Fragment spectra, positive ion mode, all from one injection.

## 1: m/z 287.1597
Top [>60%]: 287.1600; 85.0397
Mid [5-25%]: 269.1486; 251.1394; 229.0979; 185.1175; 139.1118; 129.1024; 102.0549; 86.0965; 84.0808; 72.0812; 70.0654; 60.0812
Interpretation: Tentative composition C13H23N2O5+. Retention time: 2.1 min.
Assigned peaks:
  60.0812: C3H10N+
  70.0654: C4H8N+
  72.0812: C4H10N+
  84.0808: C5H10N+
  85.0397: C3H5N2O+
  86.0965: C5H12N+
  102.0549: C4H8NO2+ (C9H15NO3 lost)
  129.1024: C6H13N2O+ (C7H10O4 lost)
  139.1118: C9H15O+ (C4H8N2O4 lost)
  185.1175: C10H17O3+ (C3H6N2O2 lost)
  251.1394: C13H19N2O3+ (2 H2O lost)
  269.1486: C13H21N2O4+ (H2O lost)
  287.1600: C13H23N2O5+ (precursor)

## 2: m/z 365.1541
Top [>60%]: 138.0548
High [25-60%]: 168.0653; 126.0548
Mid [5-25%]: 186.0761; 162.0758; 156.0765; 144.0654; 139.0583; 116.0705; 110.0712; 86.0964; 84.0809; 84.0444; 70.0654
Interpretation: C14H25N2O9+; most likely C14H24N2O9 as [M+H]+. No structure assigned. Retention time: 0.5 min.
Assigned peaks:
  70.0654: C4H8N+
  84.0444: C4H6NO+
  84.0809: C5H10N+
  86.0964: C5H12N+
  116.0705: C5H10NO2+
  126.0548: C6H8NO2+
  138.0548: C7H8NO2+
  144.0654: C6H10NO3+
  162.0758: C6H12NO4+
  168.0653: C8H10NO3+ (C6H15NO6 lost)
  186.0761: C8H12NO4+ (C6H13NO5 lost)

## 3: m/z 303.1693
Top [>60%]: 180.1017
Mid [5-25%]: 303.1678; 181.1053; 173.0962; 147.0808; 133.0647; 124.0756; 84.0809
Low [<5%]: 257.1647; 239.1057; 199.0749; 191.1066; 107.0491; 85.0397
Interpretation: Tentative composition C17H23N2O3+. Retention time: 2.7 min.
Assigned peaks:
  84.0809: C5H10N+
  85.0397: C3H5N2O+
  107.0491: C7H7O+ (C10H16N2O2 lost)
  124.0756: C7H10NO+ (C10H13NO2 lost)
  133.0647: C9H9O+ (C8H14N2O2 lost)
  147.0808: C10H11O+ (C7H12N2O2 lost)
  173.0962: C12H13O+ (C5H10N2O2 lost)
  180.1017: C10H14NO2+ (C7H9NO lost)
  199.0749: C13H11O2+ (C4H12N2O lost)
  303.1678: C17H23N2O3+ (precursor)

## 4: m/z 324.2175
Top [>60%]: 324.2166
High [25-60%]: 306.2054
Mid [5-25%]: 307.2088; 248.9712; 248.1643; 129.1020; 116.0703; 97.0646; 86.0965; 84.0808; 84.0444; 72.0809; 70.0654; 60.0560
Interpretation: Composition C18H30NO4+; not identified further. Retention time: 1.6 min.
Assigned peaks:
  70.0654: C4H8N+
  72.0809: C4H10N+
  84.0444: C4H6NO+
  84.0808: C5H10N+
  86.0965: C5H12N+
  97.0646: C6H9O+
  116.0703: C5H10NO2+
  248.1643: C15H22NO2+ (C3H8O2 lost)
  306.2054: C18H28NO3+ (H2O lost)
  324.2166: C18H30NO4+ (precursor)

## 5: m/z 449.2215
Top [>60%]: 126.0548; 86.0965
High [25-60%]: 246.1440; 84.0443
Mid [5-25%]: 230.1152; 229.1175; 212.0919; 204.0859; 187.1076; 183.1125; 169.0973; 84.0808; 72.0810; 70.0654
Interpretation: C18H33N4O9+; most likely C18H32N4O9 as [M+H]+. No structure assigned. Retention time: 0.6 min.
Assigned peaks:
  70.0654: C4H8N+
  72.0810: C4H10N+
  84.0443: C4H6NO+
  84.0808: C5H10N+
  86.0965: C5H12N+
  126.0548: C6H8NO2+
  169.0973: C8H13N2O2+
  183.1125: C9H15N2O2+
  187.1076: C8H15N2O3+
  204.0859: C8H14NO5+
  212.0919: C10H14NO4+
  229.1175: C10H17N2O4+
  246.1440: C10H20N3O4+
Candidates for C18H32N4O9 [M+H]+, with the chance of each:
  CCC(C)C(NC(=O)C(N)CC(=O)NC1OC(CO)C(O)C(O)C1NC(C)=O)C(=O)O (in silico) (9%)
  CC(=O)NC1C(NC(=O)CC(N)C(=O)NC(CC(C)C)C(=O)O)OC(CO)C(O)C1O (in silico) (3%)
  none of these (88%)

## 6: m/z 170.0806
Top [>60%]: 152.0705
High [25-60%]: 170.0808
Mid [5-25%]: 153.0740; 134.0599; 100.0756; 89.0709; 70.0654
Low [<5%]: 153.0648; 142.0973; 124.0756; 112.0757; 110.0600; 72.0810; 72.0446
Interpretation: Composition C8H12NO3+; not identified further. Retention time: 0.4 min.
Assigned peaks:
  70.0654: C4H8N+ (C4H4O3 lost)
  72.0446: C3H6NO+ (C5H6O2 lost)
  72.0810: C4H10N+ (C4H2O3 lost)
  100.0756: C5H10NO+ (C3H2O2 lost)
  112.0757: C6H10NO+ (C2H2O2 lost)
  134.0599: C8H8NO+ (2 H2O lost)
  152.0705: C8H10NO2+ (H2O lost)
  170.0808: C8H12NO3+ (precursor)

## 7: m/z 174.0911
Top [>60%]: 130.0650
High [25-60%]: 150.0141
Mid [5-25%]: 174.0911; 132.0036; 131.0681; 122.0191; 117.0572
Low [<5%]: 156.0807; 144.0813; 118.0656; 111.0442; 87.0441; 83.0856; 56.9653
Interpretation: Composition C11H12NO+; not identified further. May be an in-source fragment. Retention time: 2.3 min.
Assigned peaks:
  118.0656: C8H8N+ (C3H4O lost)
  130.0650: C9H8N+ (C2H4O lost)
  174.0911: C11H12NO+ (precursor)

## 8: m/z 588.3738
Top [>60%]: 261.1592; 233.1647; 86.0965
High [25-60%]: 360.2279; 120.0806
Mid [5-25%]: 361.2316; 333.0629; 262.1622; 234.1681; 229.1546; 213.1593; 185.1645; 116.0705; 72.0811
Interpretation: C31H50N5O6+; most likely C31H49N5O6 as [M+H]+. No structure assigned. Retention time: 3.1 min.
Assigned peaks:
  72.0811: C4H10N+
  86.0965: C5H12N+
  116.0705: C5H10NO2+
  120.0806: C8H10N+
  185.1645: C10H21N2O+
  213.1593: C11H21N2O2+
  229.1546: C11H21N2O3+
  233.1647: C14H21N2O+
  261.1592: C15H21N2O2+
  360.2279: C20H30N3O3+

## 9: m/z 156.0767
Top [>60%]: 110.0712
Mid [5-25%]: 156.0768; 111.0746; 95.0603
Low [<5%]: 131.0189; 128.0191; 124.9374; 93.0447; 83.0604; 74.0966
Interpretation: Best structure, with high confidence: histidine, NC(Cc1c[nH]cn1)C(=O)O (C6H9N3O2, [M+H]+). Retention time: 0.3 min.
Assigned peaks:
  95.0603: C5H7N2+ (CH3NO2 lost)
  110.0712: C5H8N3+ histidine immonium
  156.0768: C6H10N3O2+ (precursor)
Candidates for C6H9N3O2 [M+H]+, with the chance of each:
  histidine, NC(Cc1c[nH]cn1)C(=O)O (90%)
  none of these (10%)

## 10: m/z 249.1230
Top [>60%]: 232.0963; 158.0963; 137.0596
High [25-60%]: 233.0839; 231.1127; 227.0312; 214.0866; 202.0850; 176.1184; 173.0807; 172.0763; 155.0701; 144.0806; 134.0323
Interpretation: Composition C13H17N2O3+; not identified further. Retention time: 1.3 min.
Assigned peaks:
  137.0596: C8H9O2+ (C5H8N2O lost)
  144.0806: C10H10N+ (C3H7NO3 lost)
  155.0701: C8H11O3+ (C5H6N2 lost)
  158.0963: C11H12N+ (C2H5NO3 lost)
  172.0763: C11H10NO+ (C2H7NO2 lost)
  176.1184: C12H16O+•
  202.0850: C12H12NO2+ (CH5NO lost)
  214.0866: C13H12NO2+ (H2O + NH3 lost)
  231.1127: C13H15N2O2+ (H2O lost)
  232.0963: C13H14NO3+ (NH3 lost)

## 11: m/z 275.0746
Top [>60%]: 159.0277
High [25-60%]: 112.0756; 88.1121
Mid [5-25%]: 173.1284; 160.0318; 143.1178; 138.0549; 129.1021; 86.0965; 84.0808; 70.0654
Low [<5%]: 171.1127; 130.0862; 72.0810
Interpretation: C10H12N4NaO4+; most likely C10H12N4O4 as [M+Na]+. No structure assigned. Retention time: 0.5 min.
Assigned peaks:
  70.0654: C4H8N+
  72.0810: C4H10N+
  84.0808: C5H10N+ (C5H2N3NaO4 lost)
  112.0756: C6H10NO+ (C4H2N3NaO3 lost)
  138.0549: C7H8NO2+ (C3H4N3NaO2 lost)
  159.0277: C5H4N4NaO+ (C5H8O3 lost)
Candidates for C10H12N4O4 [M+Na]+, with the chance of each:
  Deoxyinosine, O=c1[nH]cnc2c1ncn2C1CC(O)C(CO)O1 (28%)
  none of these (72%)

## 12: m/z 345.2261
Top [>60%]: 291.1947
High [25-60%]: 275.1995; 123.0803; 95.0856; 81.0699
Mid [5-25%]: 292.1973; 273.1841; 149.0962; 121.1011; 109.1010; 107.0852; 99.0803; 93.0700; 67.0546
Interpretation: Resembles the [M+H-H2O]+ spectrum of FA 18:2;O3 (m/z 311.2217); the precursor differs by +H2O2. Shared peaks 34, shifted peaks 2. That gives C18H33O6+. The formula is firmer than the structure. Retention time: 3.3 min.
Assigned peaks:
  67.0546: C5H7+
  81.0699: C6H9+
  93.0700: C7H9+
  95.0856: C7H11+
  107.0852: C8H11+
  109.1010: C8H13+
  123.0803: C8H11O+
  149.0962: C10H13O+ (C8H20O5 lost)
  273.1841: C18H25O2+ (H8O4 lost)
  291.1947: C18H27O3+ (3 H2O lost)

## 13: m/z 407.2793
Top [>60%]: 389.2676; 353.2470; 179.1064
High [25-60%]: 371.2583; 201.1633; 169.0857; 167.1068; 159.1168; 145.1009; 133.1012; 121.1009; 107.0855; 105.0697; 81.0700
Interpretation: Composition C24H39O5+; not identified further. Retention time: 3.3 min.
Assigned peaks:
  81.0700: C6H9+
  105.0697: C8H9+
  107.0855: C8H11+
  133.1012: C10H13+
  145.1009: C11H13+
  159.1168: C12H15+
  167.1068: C10H15O2+
  169.0857: C9H13O3+
  179.1064: C11H15O2+
  201.1633: C15H21+
  353.2470: C24H33O2+ (3 H2O lost)
  371.2583: C24H35O3+ (2 H2O lost)
  389.2676: C24H37O4+ (H2O lost)

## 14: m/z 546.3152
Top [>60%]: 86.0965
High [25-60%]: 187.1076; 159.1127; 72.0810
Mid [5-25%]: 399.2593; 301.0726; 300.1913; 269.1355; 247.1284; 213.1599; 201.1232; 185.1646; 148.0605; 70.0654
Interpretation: C24H44N5O9+; most likely C24H43N5O9 as [M+H]+. No structure assigned. Likely class: Carboxylic acids and derivatives. Retention time: 2.0 min.
Assigned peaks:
  70.0654: C4H8N+
  72.0810: C4H10N+
  86.0965: C5H12N+
  159.1127: C7H15N2O2+
  185.1646: C10H21N2O+
  187.1076: C8H15N2O3+
  201.1232: C9H17N2O3+
  213.1599: C11H21N2O2+
  247.1284: C10H19N2O5+
  269.1355: C9H21N2O7+
  300.1913: C14H26N3O4+

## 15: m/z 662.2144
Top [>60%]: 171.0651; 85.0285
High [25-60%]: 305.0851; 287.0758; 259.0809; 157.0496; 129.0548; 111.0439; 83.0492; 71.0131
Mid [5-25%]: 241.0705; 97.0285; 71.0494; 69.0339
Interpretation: C24H40NO20+; most likely C24H36O20 as [M+NH4]+. No structure assigned. Retention time: 0.4 min.
Assigned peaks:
  69.0339: C4H5O+
  71.0131: C3H3O2+
  71.0494: C4H7O+
  83.0492: C5H7O+
  85.0285: C4H5O2+
  97.0285: C5H5O2+
  111.0439: C6H7O2+
  129.0548: C6H9O3+
  157.0496: C7H9O4+
  171.0651: C8H11O4+
  241.0705: C11H13O6+
  259.0809: C11H15O7+
  287.0758: C12H15O8+
  305.0851: C12H17O9+

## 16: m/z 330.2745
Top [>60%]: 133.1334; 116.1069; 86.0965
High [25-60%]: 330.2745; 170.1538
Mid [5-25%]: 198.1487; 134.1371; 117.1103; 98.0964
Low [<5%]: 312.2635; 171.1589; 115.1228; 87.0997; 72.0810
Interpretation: C17H36N3O3+; most likely C17H35N3O3 as [M+H]+. No structure assigned. Likely class: Carboxylic acids and derivatives. Retention time: 2.4 min.
Assigned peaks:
  72.0810: C4H10N+
  86.0965: C5H12N+
  98.0964: C6H12N+
  115.1228: C6H15N2+
  116.1069: C6H14NO+
  133.1334: C6H17N2O+ (C11H19NO2 lost)
  170.1538: C10H20NO+ (C7H16N2O2 lost)
  198.1487: C11H20NO2+ (C6H16N2O lost)
  330.2745: C17H36N3O3+ (precursor)

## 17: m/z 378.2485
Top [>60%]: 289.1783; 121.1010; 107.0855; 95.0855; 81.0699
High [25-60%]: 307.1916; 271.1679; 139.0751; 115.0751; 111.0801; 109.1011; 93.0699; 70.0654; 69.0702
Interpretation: Composition C18H36NO7+; not identified further. Retention time: 2.9 min.
Assigned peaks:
  69.0702: C5H9+
  81.0699: C6H9+
  93.0699: C7H9+
  95.0855: C7H11+
  107.0855: C8H11+
  109.1011: C8H13+
  111.0801: C7H11O+
  115.0751: C6H11O2+
  139.0751: C8H11O2+
  289.1783: C18H25O3+ (H11NO4 lost)
  307.1916: C18H27O4+ (H9NO3 lost)

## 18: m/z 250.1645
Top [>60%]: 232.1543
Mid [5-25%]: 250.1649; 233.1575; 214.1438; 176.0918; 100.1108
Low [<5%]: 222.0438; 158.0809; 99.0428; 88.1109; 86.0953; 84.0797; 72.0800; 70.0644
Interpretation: C11H24NO5+; most likely C11H23NO5 as [M+H]+. No structure assigned. Retention time: 0.5 min.
Assigned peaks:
  86.0953: C5H12N+ (C6H12O5 lost)
  100.1108: C6H14N+ (C5H10O5 lost)
  176.0918: C7H14NO4+ (C4H10O lost)
  214.1438: C11H20NO3+ (2 H2O lost)
  232.1543: C11H22NO4+ (H2O lost)
  250.1649: C11H24NO5+ (precursor)
Candidates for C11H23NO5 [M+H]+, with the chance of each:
  3,4,5,6-tetrahydroxy-2-(pentylamino)hexanal, CCCCCNC(C=O)C(O)C(O)C(O)CO (9%)
  CC(C)CCNCC1OC(O)(CO)C(O)C1O (4%)
  CC(C)CCNC(C=O)C(O)C(O)C(O)CO (in silico) (3%)
  none of these (84%)

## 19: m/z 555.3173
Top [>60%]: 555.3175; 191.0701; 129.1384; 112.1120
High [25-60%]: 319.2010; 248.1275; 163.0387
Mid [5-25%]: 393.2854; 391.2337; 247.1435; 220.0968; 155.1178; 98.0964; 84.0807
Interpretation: C30H43N4O6+; most likely C30H42N4O6 as [M+H]+. No structure assigned. Retention time: 2.0 min.
Assigned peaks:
  84.0807: C5H10N+
  98.0964: C6H12N+
  112.1120: C7H14N+
  129.1384: C7H17N2+
  155.1178: C8H15N2O+
  163.0387: C9H7O3+
  191.0701: C11H11O3+
  220.0968: C12H14NO3+
  247.1435: C14H19N2O2+
  248.1275: C14H18NO3+
  319.2010: C18H27N2O3+
  391.2337: C20H31N4O4+ (C10H12O2 lost)
  393.2854: C21H37N4O3+ (C9H6O3 lost)
  555.3175: C30H43N4O6+ (precursor)

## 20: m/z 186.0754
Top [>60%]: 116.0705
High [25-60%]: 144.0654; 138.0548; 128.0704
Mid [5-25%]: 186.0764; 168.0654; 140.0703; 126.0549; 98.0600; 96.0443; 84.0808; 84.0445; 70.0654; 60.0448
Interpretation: Composition C8H12NO4+; not identified further. May be an in-source fragment. Retention time: 0.4 min.
Assigned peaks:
  60.0448: C2H6NO+ (C6H6O3 lost)
  70.0654: C4H8N+ (C4H4O4 lost)
  84.0445: C4H6NO+ (C4H6O3 lost)
  84.0808: C5H10N+ (C3H2O4 lost)
  96.0443: C5H6NO+ (C3H6O3 lost)
  98.0600: C5H8NO+ (C3H4O3 lost)
  116.0705: C5H10NO2+ (C3H2O2 lost)
  126.0549: C6H8NO2+ (C2H4O2 lost)
  128.0704: C6H10NO2+ (C2H2O2 lost)
  138.0548: C7H8NO2+ (CH4O2 lost)
  140.0703: C7H10NO2+ (CH2O2 lost)
  144.0654: C6H10NO3+ (C2H2O lost)
  168.0654: C8H10NO3+ (H2O lost)
  186.0764: C8H12NO4+ (precursor)

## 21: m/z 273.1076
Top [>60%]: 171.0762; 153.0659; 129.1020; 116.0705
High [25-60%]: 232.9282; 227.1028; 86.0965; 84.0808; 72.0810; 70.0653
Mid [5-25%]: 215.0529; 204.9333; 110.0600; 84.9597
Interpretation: Composition C11H17N2O6+; not identified further. Retention time: 0.8 min.
Assigned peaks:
  70.0653: C4H8N+
  72.0810: C4H10N+
  84.0808: C5H10N+ (C6H7NO6 lost)
  86.0965: C5H12N+ (C6H5NO6 lost)
  110.0600: C6H8NO+ (C5H9NO5 lost)
  116.0705: C5H10NO2+ (C6H7NO4 lost)
  129.1020: C6H13N2O+ (C5H4O5 lost)
  153.0659: C7H9N2O2+ (C4H8O4 lost)
  171.0762: C7H11N2O3+ (C4H6O3 lost)
  227.1028: C10H15N2O4+ (CH2O2 lost)

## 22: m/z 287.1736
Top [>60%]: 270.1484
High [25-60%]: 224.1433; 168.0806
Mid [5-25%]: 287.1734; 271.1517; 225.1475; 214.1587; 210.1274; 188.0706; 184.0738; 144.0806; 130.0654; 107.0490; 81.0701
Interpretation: Composition C17H23N2O2+; not identified further. Retention time: 3.1 min.
Assigned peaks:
  81.0701: C6H9+
  107.0490: C7H7O+ (C10H16N2O lost)
  130.0654: C9H8N+ (C8H15NO2 lost)
  144.0806: C10H10N+ (C7H13NO2 lost)
  168.0806: C12H10N+ (C5H13NO2 lost)
  188.0706: C11H10NO2+ (C6H13N lost)
  210.1274: C15H16N+ (C2H7NO2 lost)
  214.1587: C15H20N+ (C2H3NO2 lost)
  224.1433: C16H18N+ (CH5NO2 lost)
  270.1484: C17H20NO2+ (NH3 lost)
  287.1734: C17H23N2O2+ (precursor)
Candidates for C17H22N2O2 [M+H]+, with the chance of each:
  CCCCCC1NC(C(=O)O)Cc2c1[nH]c1ccccc21 (10%)
  none of these (90%)

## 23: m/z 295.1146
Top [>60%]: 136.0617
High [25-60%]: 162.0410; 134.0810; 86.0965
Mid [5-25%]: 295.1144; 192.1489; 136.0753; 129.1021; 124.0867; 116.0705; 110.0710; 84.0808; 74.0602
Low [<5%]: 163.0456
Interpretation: C11H15N6O4+; most likely C11H14N6O4 as [M+H]+. No structure assigned. Retention time: 1.8 min.
Assigned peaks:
  74.0602: C3H8NO+
  84.0808: C5H10N+
  86.0965: C5H12N+
  110.0710: C5H8N3+ (C6H7N3O4 lost)
  116.0705: C5H10NO2+ (C6H5N5O2 lost)
  124.0867: C6H10N3+ (C5H5N3O4 lost)
  134.0810: C5H12NO3+ (C6H3N5O lost)
  136.0617: C5H6N5+ (C6H9NO4 lost)
  136.0753: C8H10NO+ (C3H5N5O3 lost)
  162.0410: C6H4N5O+ (C5H11NO3 lost)
  295.1144: C11H15N6O4+ (precursor)
Candidates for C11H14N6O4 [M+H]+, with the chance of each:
  COC(=O)C(NC(=O)Nc1ncnc2nc[nH]c12)C(C)O (in silico) (21%)
  none of these (79%)

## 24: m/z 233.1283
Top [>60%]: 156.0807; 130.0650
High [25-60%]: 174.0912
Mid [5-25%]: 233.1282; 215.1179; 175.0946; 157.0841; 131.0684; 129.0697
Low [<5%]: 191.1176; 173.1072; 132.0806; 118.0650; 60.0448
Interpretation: Composition C13H17N2O2+; not identified further. Retention time: 2.3 min.
Assigned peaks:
  129.0697: C10H9+ (C3H8N2O2 lost)
  130.0650: C9H8N+ (C4H9NO2 lost)
  156.0807: C11H10N+ (C2H7NO2 lost)
  174.0912: C11H12NO+ (C2H5NO lost)
  215.1179: C13H15N2O+ (H2O lost)
  233.1282: C13H17N2O2+ (precursor)

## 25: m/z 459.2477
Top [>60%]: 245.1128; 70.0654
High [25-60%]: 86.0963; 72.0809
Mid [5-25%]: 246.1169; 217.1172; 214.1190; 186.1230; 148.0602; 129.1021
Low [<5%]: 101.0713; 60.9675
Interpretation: Composition C20H35N4O8+; not identified further. Retention time: 0.7 min.
Assigned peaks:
  70.0654: C4H8N+
  72.0809: C4H10N+
  86.0963: C5H12N+
  101.0713: C4H9N2O+
  129.1021: C6H13N2O+
  148.0602: C5H10NO4+
  186.1230: C8H16N3O2+
  214.1190: C9H16N3O3+
  217.1172: C9H17N2O4+
  245.1128: C10H17N2O5+

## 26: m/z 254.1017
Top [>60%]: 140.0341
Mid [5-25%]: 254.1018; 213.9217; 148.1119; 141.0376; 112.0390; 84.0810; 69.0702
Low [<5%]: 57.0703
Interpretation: C12H16NO5+; most likely C12H15NO5 as [M+H]+. No structure assigned. Retention time: 0.8 min.
Assigned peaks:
  69.0702: C5H9+ (C7H7NO5 lost)
  84.0810: C5H10N+ (C7H6O5 lost)
  112.0390: C5H6NO2+ (C7H10O3 lost)
  140.0341: C6H6NO3+ (C6H10O2 lost)
  148.1119: C10H14N+ (C2H2O5 lost)
  254.1018: C12H16NO5+ (precursor)

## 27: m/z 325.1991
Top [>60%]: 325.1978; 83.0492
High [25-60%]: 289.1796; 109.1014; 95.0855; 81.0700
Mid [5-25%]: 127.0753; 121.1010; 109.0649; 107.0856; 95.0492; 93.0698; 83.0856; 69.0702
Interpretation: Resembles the [M+H-H2O]+ spectrum of FA 18:3;O2 (m/z 293.2111); the precursor differs by +O2. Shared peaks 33, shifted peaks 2. That gives C18H29O5+. The scaffold is a hypothesis. Retention time: 3.2 min.
Assigned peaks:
  69.0702: C5H9+
  81.0700: C6H9+
  83.0492: C5H7O+
  83.0856: C6H11+
  93.0698: C7H9+
  95.0492: C6H7O+
  95.0855: C7H11+
  107.0856: C8H11+
  109.0649: C7H9O+
  109.1014: C8H13+
  127.0753: C7H11O2+ (C11H18O3 lost)
  325.1978: C18H29O5+ (precursor)

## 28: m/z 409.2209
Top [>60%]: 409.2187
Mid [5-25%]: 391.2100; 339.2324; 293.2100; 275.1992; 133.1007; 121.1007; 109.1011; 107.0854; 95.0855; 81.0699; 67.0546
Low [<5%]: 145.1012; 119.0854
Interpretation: Level 4: C22H32O7 | [M+H]+. Retention time: 3.3 min.
Assigned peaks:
  67.0546: C5H7+
  81.0699: C6H9+
  95.0855: C7H11+
  107.0854: C8H11+
  109.1011: C8H13+
  119.0854: C9H11+
  133.1007: C10H13+
  145.1012: C11H13+
  275.1992: C18H27O2+ (C4H6O5 lost)
  293.2100: C18H29O3+ (C4H4O4 lost)
  391.2100: C22H31O6+ (H2O lost)
  409.2187: C22H33O7+ (precursor)

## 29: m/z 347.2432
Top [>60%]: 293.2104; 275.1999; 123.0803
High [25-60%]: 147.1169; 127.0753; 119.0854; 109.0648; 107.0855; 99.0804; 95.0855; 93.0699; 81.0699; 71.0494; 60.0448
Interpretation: C18H35O6+; most likely C18H34O6 as [M+H]+. No structure assigned. Retention time: 3.0 min.
Assigned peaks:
  71.0494: C4H7O+
  81.0699: C6H9+
  93.0699: C7H9+
  95.0855: C7H11+
  99.0804: C6H11O+
  107.0855: C8H11+
  109.0648: C7H9O+
  119.0854: C9H11+
  123.0803: C8H11O+
  127.0753: C7H11O2+
  147.1169: C11H15+
  275.1999: C18H27O2+ (H8O4 lost)
  293.2104: C18H29O3+ (3 H2O lost)

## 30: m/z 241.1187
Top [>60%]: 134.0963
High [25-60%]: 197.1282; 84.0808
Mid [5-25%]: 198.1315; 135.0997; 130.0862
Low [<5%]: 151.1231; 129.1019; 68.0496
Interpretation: C11H17N2O4+; most likely C11H16N2O4 as [M+H]+. No structure assigned. Likely class: Carboxylic acids and derivatives. Retention time: 1.5 min.
Assigned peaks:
  84.0808: C5H10N+ (C6H7NO4 lost)
  130.0862: C6H12NO2+ (C5H5NO2 lost)
  134.0963: C9H12N+ (C2H5NO4 lost)
  197.1282: C10H17N2O2+ (CO2 lost)
Candidates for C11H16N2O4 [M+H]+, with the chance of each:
  NC(CCCCn1cccc1C(=O)O)C(=O)O (in silico) (12%)
  none of these (88%)

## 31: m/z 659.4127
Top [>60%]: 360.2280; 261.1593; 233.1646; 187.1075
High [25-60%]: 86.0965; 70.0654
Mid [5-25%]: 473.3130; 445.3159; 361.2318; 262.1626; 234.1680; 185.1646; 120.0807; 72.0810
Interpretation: C34H55N6O7+; most likely C34H54N6O7 as [M+H]+. No structure assigned. Likely class: Polypeptides. Retention time: 3.0 min.
Assigned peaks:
  70.0654: C4H8N+
  72.0810: C4H10N+
  86.0965: C5H12N+
  120.0807: C8H10N+
  185.1646: C10H21N2O+
  187.1075: C8H15N2O3+
  233.1646: C14H21N2O+
  261.1593: C15H21N2O2+
  360.2280: C20H30N3O3+

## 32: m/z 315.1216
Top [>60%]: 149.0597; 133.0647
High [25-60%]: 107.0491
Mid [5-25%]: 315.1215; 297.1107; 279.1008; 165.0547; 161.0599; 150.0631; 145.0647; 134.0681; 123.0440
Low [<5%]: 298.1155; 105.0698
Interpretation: Composition C18H19O5+; not identified further. Retention time: 3.0 min.
Assigned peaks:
  105.0698: C8H9+
  107.0491: C7H7O+
  123.0440: C7H7O2+ (C11H12O3 lost)
  133.0647: C9H9O+ (C9H10O4 lost)
  145.0647: C10H9O+ (C8H10O4 lost)
  149.0597: C9H9O2+ (C9H10O3 lost)
  161.0599: C10H9O2+ (C8H10O3 lost)
  165.0547: C9H9O3+ (C9H10O2 lost)
  279.1008: C18H15O3+ (2 H2O lost)
  297.1107: C18H17O4+ (H2O lost)
  315.1215: C18H19O5+ (precursor)

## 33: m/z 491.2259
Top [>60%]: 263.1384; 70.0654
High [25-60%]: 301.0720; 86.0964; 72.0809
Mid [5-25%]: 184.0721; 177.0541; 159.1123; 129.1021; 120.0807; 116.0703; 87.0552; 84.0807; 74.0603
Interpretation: C22H31N6O7+; most likely C22H30N6O7 as [M+H]+. No structure assigned. Retention time: 2.0 min.
Assigned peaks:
  70.0654: C4H8N+
  72.0809: C4H10N+
  74.0603: C3H8NO+
  84.0807: C5H10N+
  86.0964: C5H12N+
  87.0552: C3H7N2O+
  116.0703: C5H10NO2+
  120.0807: C8H10N+
  129.1021: C6H13N2O+
  159.1123: C7H15N2O2+
  177.0541: C10H9O3+
  184.0721: C7H10N3O3+
  263.1384: C14H19N2O3+
  301.0720: C16H13O6+ (C6H18N6O lost)
Candidates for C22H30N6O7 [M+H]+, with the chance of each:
  NC(=O)CC(N)C(=O)NC(CC(N)=O)C(=O)N1CCCC1C(=O)NC(Cc1ccccc1)C(=O)O (in silico) (21%)
  none of these (79%)

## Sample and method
Organism: Mus musculus
Mass spectrometer: Q Exactive
Study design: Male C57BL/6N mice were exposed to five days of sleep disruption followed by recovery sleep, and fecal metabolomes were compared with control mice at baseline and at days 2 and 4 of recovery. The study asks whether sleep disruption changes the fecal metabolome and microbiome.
Material: feces
Strain: C57BL/6N
Method: C18 UHPLC, Q Exactive, positive mode
Project: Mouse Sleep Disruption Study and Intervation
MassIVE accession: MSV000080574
